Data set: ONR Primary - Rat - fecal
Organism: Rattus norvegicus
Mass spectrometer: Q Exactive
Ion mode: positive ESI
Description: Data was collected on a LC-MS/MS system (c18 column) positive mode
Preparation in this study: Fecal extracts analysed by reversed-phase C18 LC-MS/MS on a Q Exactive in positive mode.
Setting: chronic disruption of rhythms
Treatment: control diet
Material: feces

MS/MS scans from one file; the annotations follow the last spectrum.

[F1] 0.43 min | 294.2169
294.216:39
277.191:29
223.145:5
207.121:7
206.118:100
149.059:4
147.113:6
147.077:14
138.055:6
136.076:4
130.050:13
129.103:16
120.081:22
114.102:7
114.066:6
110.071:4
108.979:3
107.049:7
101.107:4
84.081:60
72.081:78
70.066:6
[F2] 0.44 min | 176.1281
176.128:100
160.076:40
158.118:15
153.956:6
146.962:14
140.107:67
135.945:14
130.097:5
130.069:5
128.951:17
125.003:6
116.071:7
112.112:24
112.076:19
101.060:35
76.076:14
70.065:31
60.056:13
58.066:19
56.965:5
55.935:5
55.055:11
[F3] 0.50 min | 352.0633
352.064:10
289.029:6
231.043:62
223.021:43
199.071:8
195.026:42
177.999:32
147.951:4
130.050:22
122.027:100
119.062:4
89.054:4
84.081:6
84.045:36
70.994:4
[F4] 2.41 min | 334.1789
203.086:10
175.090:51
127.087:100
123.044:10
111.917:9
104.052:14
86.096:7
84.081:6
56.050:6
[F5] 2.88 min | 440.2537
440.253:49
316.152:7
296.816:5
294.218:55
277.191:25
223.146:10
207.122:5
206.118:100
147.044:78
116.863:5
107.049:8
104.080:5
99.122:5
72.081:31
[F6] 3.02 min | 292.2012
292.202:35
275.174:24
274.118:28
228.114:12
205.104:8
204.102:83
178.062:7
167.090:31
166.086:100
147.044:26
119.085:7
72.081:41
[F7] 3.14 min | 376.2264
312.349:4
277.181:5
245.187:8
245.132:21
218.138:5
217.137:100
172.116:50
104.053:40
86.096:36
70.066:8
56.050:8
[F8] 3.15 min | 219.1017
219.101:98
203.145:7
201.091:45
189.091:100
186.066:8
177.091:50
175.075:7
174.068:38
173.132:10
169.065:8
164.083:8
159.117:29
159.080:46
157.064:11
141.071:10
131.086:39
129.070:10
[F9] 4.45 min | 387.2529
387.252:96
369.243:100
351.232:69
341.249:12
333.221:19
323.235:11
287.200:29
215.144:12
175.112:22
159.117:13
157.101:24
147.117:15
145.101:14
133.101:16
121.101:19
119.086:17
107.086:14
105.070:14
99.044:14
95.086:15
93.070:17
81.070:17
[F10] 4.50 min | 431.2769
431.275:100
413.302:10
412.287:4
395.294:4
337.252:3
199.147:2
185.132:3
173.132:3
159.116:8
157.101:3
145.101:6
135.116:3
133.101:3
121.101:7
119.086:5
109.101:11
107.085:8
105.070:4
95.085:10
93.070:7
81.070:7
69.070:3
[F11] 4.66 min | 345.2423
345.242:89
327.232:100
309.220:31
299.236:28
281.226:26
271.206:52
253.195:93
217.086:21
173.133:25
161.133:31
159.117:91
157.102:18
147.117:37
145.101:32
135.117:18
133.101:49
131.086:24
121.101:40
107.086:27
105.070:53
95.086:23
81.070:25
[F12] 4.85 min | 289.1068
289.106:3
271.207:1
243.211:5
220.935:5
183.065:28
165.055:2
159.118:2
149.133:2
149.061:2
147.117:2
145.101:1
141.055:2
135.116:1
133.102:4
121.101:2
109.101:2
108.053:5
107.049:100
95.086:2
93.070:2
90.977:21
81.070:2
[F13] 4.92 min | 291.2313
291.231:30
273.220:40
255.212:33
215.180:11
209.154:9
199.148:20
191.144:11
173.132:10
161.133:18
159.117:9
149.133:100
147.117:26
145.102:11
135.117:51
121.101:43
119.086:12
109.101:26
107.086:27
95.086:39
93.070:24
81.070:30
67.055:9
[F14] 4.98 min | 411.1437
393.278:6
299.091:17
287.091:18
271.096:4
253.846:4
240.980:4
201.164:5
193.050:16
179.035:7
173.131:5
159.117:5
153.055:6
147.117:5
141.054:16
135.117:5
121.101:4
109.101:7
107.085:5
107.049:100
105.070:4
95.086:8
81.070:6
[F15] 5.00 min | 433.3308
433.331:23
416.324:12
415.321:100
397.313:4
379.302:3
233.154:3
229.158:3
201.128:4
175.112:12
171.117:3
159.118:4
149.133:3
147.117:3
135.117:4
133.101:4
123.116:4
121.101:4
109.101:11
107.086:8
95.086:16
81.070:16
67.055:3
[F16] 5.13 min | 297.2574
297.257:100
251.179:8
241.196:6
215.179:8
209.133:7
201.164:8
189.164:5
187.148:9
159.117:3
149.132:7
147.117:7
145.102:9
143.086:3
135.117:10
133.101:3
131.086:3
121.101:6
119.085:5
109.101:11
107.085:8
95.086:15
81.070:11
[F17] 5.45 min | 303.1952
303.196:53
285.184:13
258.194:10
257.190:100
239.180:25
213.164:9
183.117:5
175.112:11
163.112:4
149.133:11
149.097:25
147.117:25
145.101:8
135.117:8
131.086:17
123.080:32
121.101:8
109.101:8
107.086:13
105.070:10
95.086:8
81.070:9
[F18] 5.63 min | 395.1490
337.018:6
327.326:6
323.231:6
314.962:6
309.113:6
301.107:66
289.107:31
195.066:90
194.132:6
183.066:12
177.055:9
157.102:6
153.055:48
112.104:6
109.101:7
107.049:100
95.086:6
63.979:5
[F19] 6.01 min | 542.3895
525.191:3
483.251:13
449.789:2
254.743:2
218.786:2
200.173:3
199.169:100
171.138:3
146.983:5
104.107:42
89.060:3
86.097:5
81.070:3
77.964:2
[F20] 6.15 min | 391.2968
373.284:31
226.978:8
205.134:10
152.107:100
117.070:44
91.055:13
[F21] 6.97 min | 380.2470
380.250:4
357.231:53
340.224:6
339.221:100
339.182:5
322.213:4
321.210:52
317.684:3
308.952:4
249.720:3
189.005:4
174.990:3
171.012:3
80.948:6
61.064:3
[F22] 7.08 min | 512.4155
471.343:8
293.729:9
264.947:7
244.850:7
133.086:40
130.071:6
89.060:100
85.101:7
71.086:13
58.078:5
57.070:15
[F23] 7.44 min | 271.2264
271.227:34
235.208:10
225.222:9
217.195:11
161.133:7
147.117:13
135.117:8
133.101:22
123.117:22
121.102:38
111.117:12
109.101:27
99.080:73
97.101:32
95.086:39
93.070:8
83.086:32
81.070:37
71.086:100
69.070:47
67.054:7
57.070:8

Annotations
F1 (294.2169): Composition C16H28N3O2+; not identified further.
Peaks:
294.216: precursor
277.191: C16H25N2O2+
223.145: C12H19N2O2+
206.118: C12H16NO2+
149.059: C9H9O2+
147.113: C6H15N2O2+
138.055: C7H8NO2+
129.103: C6H13N2O+
120.081: C8H10N+
114.102: C5H12N3+
114.066: C4H8N3O+
110.071: C5H8N3+
107.049: C7H7O+
101.107: C5H13N2+
84.081: C5H10N+
72.081: C4H10N+
70.066: C4H8N+
F2 (176.1281): C8H18NO3+; most likely C8H17NO3 as [M+H]+. No structure assigned.
Peaks:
176.128: precursor
158.118: C8H16NO2+
140.107: C8H14NO+
116.071: C5H10NO2+
112.112: C7H14N+
112.076: C6H10NO+
101.060: C5H9O2+
76.076: C3H10NO+
70.065: C4H8N+
58.066: C3H8N+
55.055: C4H7+
Possible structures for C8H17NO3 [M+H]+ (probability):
5-(2-hydroxypropylamino)pentanoic acid, CC(O)CNCCCCC(=O)O, p=0.40
5-(3-hydroxypropylamino)pentanoic acid, O=C(O)CCCCNCCCO, p=0.14
5-hydroxy-N-(3-hydroxypropyl)pentanamide, O=C(CCCCO)NCCCO, p=0.04
not listed, p=0.42
F3 (352.0633): Composition C11H18N3O6S2+; not identified further. Likely class: Carboxylic acids and derivatives.
Peaks:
352.064: precursor
231.043: C8H11N2O4S+
223.021: C6H11N2O3S2+
199.071: C8H11N2O4+
195.026: C5H11N2O2S2+
177.999: C5H8NO2S2+
130.050: C5H8NO3+
122.027: C3H8NO2S+
84.081: C5H10N+
84.045: C4H6NO+
Possible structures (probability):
NC(CCC(=O)NC(CSSCC(N)C(=O)O)C(=O)O)C(=O)O as [M+H-H2O]+, p=0.19
NC(CCC(=O)NC1CSSCC(C(=O)O)NC1=O)C(=O)O as [M+H]+, p=0.08
not listed, p=0.73
F4 (334.1789): C14H28N3O4S+; most likely C14H27N3O4S as [M+H]+. No structure assigned.
Peaks:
203.086: C8H15N2O2S+
175.090: C7H15N2OS+
127.087: C6H11N2O+
123.044: C7H7O2+
104.052: C4H10NS+
86.096: C5H12N+
84.081: C5H10N+
56.050: C3H6N+
F5 (440.2537): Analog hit: Dicoumaroyl Spermidine | O=C(C=Cc1ccc(O)cc1)NCCCCNCCCNC(=O)C=Cc1ccc(O)cc1 | [M+H]+ | delta +2.0157 | +H2. (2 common, 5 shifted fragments) That gives C25H33N3O4 ([M+H]+). The scaffold is a hypothesis.
Peaks:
440.253: precursor
294.218: C16H28N3O2+
277.191: C16H25N2O2+
206.118: C12H16NO2+
147.044: C9H7O2+
72.081: C4H10N+
F6 (292.2012): Composition C16H26N3O2+; not identified further.
Peaks:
292.202: precursor
204.102: C12H14NO2+
178.062: C8H8N3O2+
166.086: C9H12NO2+
147.044: C9H7O2+
119.085: C9H11+
72.081: C4H10N+
Possible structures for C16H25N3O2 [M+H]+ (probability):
NCCCCNCCCNC(=O)C=Cc1ccc(O)cc1 (in silico), p=0.13
p-Coumaroyl spermidine, NCCCNCCCCNC(=O)C=Cc1ccc(O)cc1, p=0.07
not listed, p=0.80
F7 (376.2264): C17H34N3O4S+; most likely C17H33N3O4S as [M+H]+. No structure assigned. Likely class: Carboxylic acids and derivatives.
Peaks:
245.187: C12H25N2O3+
245.132: C11H21N2O2S+
217.137: C10H21N2OS+
172.116: C9H18NS+
104.053: C4H10NS+
86.096: C5H12N+
70.066: C4H8N+
56.050: C3H6N+
F8 (219.1017): Composition C13H15O3+; not identified further.
Peaks:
219.101: precursor
201.091: C13H13O2+
189.091: C12H13O2+
177.091: C11H13O2+
175.075: C11H11O2+
174.068: C11H10O2+•
169.065: C12H9O+
159.080: C11H11O+
157.064: C11H9O+
141.071: C11H9+
131.086: C10H11+
129.070: C10H9+
F9 (387.2529): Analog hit: cholic acid | CC(CCC(=O)O)C1CCC2C3C(O)CC4CC(O)CCC4(C)C3CC(O)C12C | [M+H-H2O]+ | delta -4.0313 | -H4. (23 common, 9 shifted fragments) Ion formula C24H35O4+. The scaffold is a hypothesis.
Peaks:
387.252: precursor
369.243: C24H33O3+
351.232: C24H31O2+
333.221: C24H29O+
159.117: C12H15+
157.101: C12H13+
147.117: C11H15+
145.101: C11H13+
133.101: C10H13+
121.101: C9H13+
119.086: C9H11+
107.086: C8H11+
105.070: C8H9+
99.044: C5H7O2+
95.086: C7H11+
93.070: C7H9+
81.070: C6H9+
F10 (431.2769): C24H40NaO5+; most likely C24H40O5 as [M+Na]+. No structure assigned. Likely class: Steroids and steroid derivatives.
Peaks:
431.275: precursor
199.147: C15H19+
185.132: C14H17+
173.132: C13H17+
159.116: C12H15+
157.101: C12H13+
145.101: C11H13+
135.116: C10H15+
133.101: C10H13+
121.101: C9H13+
119.086: C9H11+
109.101: C8H13+
107.085: C8H11+
105.070: C8H9+
95.085: C7H11+
93.070: C7H9+
81.070: C6H9+
69.070: C5H9+
F11 (345.2423): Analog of pregnenolone (CC(=O)C1CCC2C3CC=C4CC(O)CCC4(C)C3CCC12C); mass difference +27.9949, +CO. 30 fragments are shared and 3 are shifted. That gives C22H32O3 ([M+H]+). The scaffold is a hypothesis.
Peaks:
345.242: precursor
327.232: C22H31O2+
309.220: C22H29O+
299.236: C21H31O+
281.226: C21H29+
173.133: C13H17+
161.133: C12H17+
159.117: C12H15+
157.102: C12H13+
147.117: C11H15+
145.101: C11H13+
135.117: C10H15+
133.101: C10H13+
131.086: C10H11+
121.101: C9H13+
107.086: C8H11+
105.070: C8H9+
95.086: C7H11+
81.070: C6H9+
F12 (289.1068): C16H17O5+; most likely C16H16O5 as [M+H]+. No structure assigned. Likely class: Linear 1,3-diarylpropanoids.
Peaks:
289.106: precursor
183.065: C9H11O4+
107.049: C7H7O+
Possible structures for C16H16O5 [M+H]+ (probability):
Asebogenin, COc1cc(O)c(C(=O)CCc2ccc(O)cc2)c(O)c1, p=0.18
COc1cc(O)cc(O)c1C(=O)CCc1ccc(O)cc1, p=0.05
not listed, p=0.77
F13 (291.2313): C19H31O2+; most likely C19H30O2 as [M+H]+. No structure assigned.
Peaks:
291.231: precursor
255.212: C19H27+
215.180: C16H23+
209.154: C13H21O2+
191.144: C13H19O+
173.132: C13H17+
161.133: C12H17+
159.117: C12H15+
149.133: C11H17+
147.117: C11H15+
145.102: C11H13+
135.117: C10H15+
121.101: C9H13+
119.086: C9H11+
109.101: C8H13+
107.086: C8H11+
95.086: C7H11+
93.070: C7H9+
81.070: C6H9+
67.055: C5H7+
Possible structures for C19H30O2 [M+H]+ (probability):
androst-5-en-3beta,17beta-diol, CC12CCC(O)CC1=CCC1C2CCC2(C)C(O)CCC12, p=0.11
not listed, p=0.89
F14 (411.1437): C23H23O7+; most likely C23H22O7 as [M+H]+. No structure assigned.
Peaks:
299.091: C17H15O5+
287.091: C16H15O5+
271.096: C16H15O4+
193.050: C10H9O4+
159.117: C12H15+
153.055: C8H9O3+
147.117: C11H15+
141.054: C7H9O3+
135.117: C10H15+
109.101: C8H13+
107.085: C8H11+
107.049: C7H7O+
105.070: C8H9+
95.086: C7H11+
81.070: C6H9+
Possible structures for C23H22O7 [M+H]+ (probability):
COc1cc(O)c(Cc2ccccc2O)c(O)c1C(=O)C(O)Cc1ccc(O)cc1 (in silico), p=0.15
not listed, p=0.85
F15 (433.3308): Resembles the [M+H-H2O]+ spectrum of a known compound (CCOC(=O)CCC(C)C1CCC2C3CCC4CC(O)CCC4(C)C3CC(O)C12C, m/z 403.3207); the precursor differs by +CH2O. (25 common, 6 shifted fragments) That gives C27H45O4+. The formula is firmer than the structure.
Peaks:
433.331: precursor
415.321: C27H43O3+
201.128: C14H17O+
175.112: C12H15O+
171.117: C13H15+
159.118: C12H15+
149.133: C11H17+
147.117: C11H15+
135.117: C10H15+
133.101: C10H13+
121.101: C9H13+
109.101: C8H13+
107.086: C8H11+
95.086: C7H11+
81.070: C6H9+
67.055: C5H7+
F16 (297.2574): Composition C22H33+; not identified further.
Peaks:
297.257: precursor
241.196: C18H25+
215.179: C16H23+
201.164: C15H21+
189.164: C14H21+
187.148: C14H19+
159.117: C12H15+
149.132: C11H17+
147.117: C11H15+
145.102: C11H13+
143.086: C11H11+
135.117: C10H15+
133.101: C10H13+
131.086: C10H11+
121.101: C9H13+
119.085: C9H11+
109.101: C8H13+
107.085: C8H11+
95.086: C7H11+
81.070: C6H9+
F17 (303.1952): Level 3: related to the [M+H]+ ion of Steviol, C=C1CC23CCC4C(C)(C(=O)O)CCCC4(C)C2CCC1(O)C3, with -CH4 (-16.0313 Da). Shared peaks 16, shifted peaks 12. Likely C19H26O3, observed as [M+H]+. Treat the relationship as a lead only.
Peaks:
303.196: precursor
285.184: C19H25O2+
257.190: C18H25O+
239.180: C18H23+
213.164: C16H21+
183.117: C14H15+
175.112: C12H15O+
163.112: C11H15O+
149.133: C11H17+
149.097: C10H13O+
147.117: C11H15+
145.101: C11H13+
135.117: C10H15+
131.086: C10H11+
123.080: C8H11O+
121.101: C9H13+
109.101: C8H13+
107.086: C8H11+
105.070: C8H9+
95.086: C7H11+
81.070: C6H9+
F18 (395.1490): Composition C23H23O6+; not identified further. Likely class: Diarylheptanoids.
Peaks:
309.113: C19H17O4+
301.107: C17H17O5+
289.107: C16H17O5+
195.066: C10H11O4+
183.066: C9H11O4+
177.055: C10H9O3+
157.102: C12H13+
153.055: C8H9O3+
109.101: C8H13+
107.049: C7H7O+
95.086: C7H11+
F19 (542.3895): Composition C26H56NO10+; not identified further. Likely class: Fatty Acyls.
Peaks:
199.169: C12H23O2+
F20 (391.2968): C23H39N2O3+; most likely C23H38N2O3 as [M+H]+. No structure assigned. Likely class: Carboxylic acids and derivatives.
Peaks:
373.284: C23H37N2O2+
205.134: C12H17N2O+
152.107: C9H14NO+
117.070: C9H9+
91.055: C7H7+
Possible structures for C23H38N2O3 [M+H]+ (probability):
CCCCCCCCCCC(=O)NC(C)C(=O)NC(CO)Cc1ccccc1 (in silico), p=0.16
not listed, p=0.84
F21 (380.2470): Unassigned.
F22 (512.4155): C26H58NO8+; most likely C26H54O8 as [M+NH4]+. No structure assigned. Likely class: Organooxygen compounds.
Peaks:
133.086: C6H13O3+
89.060: C4H9O2+
85.101: C6H13+
71.086: C5H11+
57.070: C4H9+
Possible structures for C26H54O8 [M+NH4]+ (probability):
Dodecylheptaglycol, CCCCCCCCCCCCOCCOCCOCCOCCOCCOCCOCCO, p=0.53
not listed, p=0.47
F23 (271.2264): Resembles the [M+H]+ spectrum of FA 18:2;O (m/z 297.2424); the precursor differs by -C2H2. 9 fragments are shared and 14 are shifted. That gives C16H30O3 ([M+H]+). Treat the relationship as a lead only.
Peaks:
271.227: precursor
217.195: C16H25+
147.117: C11H15+
135.117: C10H15+
133.101: C10H13+
123.117: C9H15+
121.102: C9H13+
111.117: C8H15+
109.101: C8H13+
99.080: C6H11O+
97.101: C7H13+
95.086: C7H11+
93.070: C7H9+
83.086: C6H11+
81.070: C6H9+
71.086: C5H11+
69.070: C5H9+
67.054: C5H7+
57.070: C4H9+
